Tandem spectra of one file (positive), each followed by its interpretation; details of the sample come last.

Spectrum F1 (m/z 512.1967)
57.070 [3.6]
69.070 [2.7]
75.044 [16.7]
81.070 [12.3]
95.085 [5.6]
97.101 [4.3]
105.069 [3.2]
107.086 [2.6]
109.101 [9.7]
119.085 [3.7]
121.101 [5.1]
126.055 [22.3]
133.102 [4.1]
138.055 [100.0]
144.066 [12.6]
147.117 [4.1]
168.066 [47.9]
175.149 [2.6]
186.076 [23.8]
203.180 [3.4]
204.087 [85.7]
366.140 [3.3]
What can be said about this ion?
The ion is C20H34NO14+. Possibly formed in the source. Observed at 519 s.

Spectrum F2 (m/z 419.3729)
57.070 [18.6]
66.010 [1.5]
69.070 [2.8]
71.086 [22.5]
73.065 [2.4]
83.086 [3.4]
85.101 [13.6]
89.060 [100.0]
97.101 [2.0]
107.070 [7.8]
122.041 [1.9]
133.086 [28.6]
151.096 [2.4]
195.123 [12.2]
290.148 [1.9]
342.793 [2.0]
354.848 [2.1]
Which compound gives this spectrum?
C24H51O5+; most likely C24H50O5 as [M+H]+. No structure assigned. Observed at 519 s.
Candidates for C24H50O5 [M+H]+, with the chance of each: 0.49 2-[2-[2-(2-hexadecoxyethoxy)ethoxy]ethoxy]ethanol, CCCCCCCCCCCCCCCCOCCOCCOCCOCCO; 0.51 none of these

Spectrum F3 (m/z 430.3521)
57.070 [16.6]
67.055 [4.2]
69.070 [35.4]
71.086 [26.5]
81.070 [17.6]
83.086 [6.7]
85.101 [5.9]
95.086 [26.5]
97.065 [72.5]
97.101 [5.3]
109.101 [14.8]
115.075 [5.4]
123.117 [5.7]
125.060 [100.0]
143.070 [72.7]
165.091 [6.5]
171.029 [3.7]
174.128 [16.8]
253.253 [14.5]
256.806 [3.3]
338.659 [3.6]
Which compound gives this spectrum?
Main product ions: 143.070 C7H11O3+, 125.060 C7H9O2+, 97.065 C6H9O+, 95.086 C7H11+, 71.086 C5H11+, 69.070 C5H9+. Best ion formula, uncertain: C24H48NO5+. Observed at 517 s.

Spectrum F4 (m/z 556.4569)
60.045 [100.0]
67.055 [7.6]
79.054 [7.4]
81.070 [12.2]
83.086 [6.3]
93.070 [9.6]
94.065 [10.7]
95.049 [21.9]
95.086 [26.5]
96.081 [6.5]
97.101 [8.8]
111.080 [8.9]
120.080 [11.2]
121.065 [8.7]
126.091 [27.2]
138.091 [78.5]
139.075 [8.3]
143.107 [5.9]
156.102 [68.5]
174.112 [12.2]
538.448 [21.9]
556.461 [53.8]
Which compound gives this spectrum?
Unknown. Observed at 520 s.

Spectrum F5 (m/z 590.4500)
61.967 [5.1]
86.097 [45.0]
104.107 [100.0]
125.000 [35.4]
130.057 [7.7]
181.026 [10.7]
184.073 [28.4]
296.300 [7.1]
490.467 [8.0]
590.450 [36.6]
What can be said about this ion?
The ion is C32H65NO6P+. Observed at 520 s.

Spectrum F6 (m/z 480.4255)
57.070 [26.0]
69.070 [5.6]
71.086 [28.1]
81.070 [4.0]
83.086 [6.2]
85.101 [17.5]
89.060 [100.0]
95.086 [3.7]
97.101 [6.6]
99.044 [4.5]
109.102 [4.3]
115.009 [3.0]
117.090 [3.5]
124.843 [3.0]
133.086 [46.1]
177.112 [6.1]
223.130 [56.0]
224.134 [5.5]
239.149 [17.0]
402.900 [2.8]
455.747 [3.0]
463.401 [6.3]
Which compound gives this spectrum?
C26H58NO6+; most likely C26H54O6 as [M+NH4]+. No structure assigned. Class: Organooxygen compounds. Observed at 517 s.
Candidates for C26H54O6 [M+NH4]+, with the chance of each: 0.48 2-[2-[2-[2-(2-hexadecoxyethoxy)ethoxy]ethoxy]ethoxy]ethanol, CCCCCCCCCCCCCCCCOCCOCCOCCOCCOCCO; 0.52 none of these

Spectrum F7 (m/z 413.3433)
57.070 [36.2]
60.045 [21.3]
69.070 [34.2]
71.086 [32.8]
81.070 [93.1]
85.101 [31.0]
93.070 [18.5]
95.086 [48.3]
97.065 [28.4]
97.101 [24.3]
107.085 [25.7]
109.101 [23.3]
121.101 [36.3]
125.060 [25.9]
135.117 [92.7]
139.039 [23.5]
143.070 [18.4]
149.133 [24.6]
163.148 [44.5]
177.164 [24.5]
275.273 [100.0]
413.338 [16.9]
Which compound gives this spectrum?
Assigned ions: 275.273 C20H35+, 163.148 C12H19+, 135.117 C10H15+, 121.101 C9H13+, 95.086 C7H11+, 81.070 C6H9+. The ion is C28H45O2+. Observed at 517 s.

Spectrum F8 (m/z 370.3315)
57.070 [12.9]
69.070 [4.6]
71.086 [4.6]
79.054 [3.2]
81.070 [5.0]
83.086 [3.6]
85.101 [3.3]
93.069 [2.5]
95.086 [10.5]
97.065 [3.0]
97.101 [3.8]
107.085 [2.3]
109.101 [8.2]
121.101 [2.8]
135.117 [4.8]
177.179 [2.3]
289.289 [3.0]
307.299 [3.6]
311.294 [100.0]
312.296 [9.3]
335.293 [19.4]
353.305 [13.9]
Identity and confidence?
Fragment formulas: 353.305 C22H41O3+, 335.293 C22H39O2+, 311.294 C20H39O2+. C22H44NO3+; most likely C22H40O3 as [M+NH4]+. No structure assigned. Observed at 519 s.
Candidates for C22H40O3 [M+NH4]+, with the chance of each: 0.06 3-octadecyloxolane-2,5-dione, CCCCCCCCCCCCCCCCCCC1CC(=O)OC1=O; 0.04 7-pentadecyl-2,6-dioxabicyclo[3.3.1]nonan-3-one, CCCCCCCCCCCCCCCC1CC2CC(CC(=O)O2)O1; 0.03 3-heptadecyl-3-methyloxolane-2,5-dione, CCCCCCCCCCCCCCCCCC1(C)CC(=O)OC1=O; 0.87 none of these

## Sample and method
Sample origin: Homo sapiens
Acquired on: Q Exactive
Material: stool
Method: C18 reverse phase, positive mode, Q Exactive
Extract: ethanol-water (9:1)
Treatment: sleep restriction/sleep loss
Time: visit 1
Study: ONR Primary - Stool
Tags: metabolomics, GNPS, Humans, Sleep
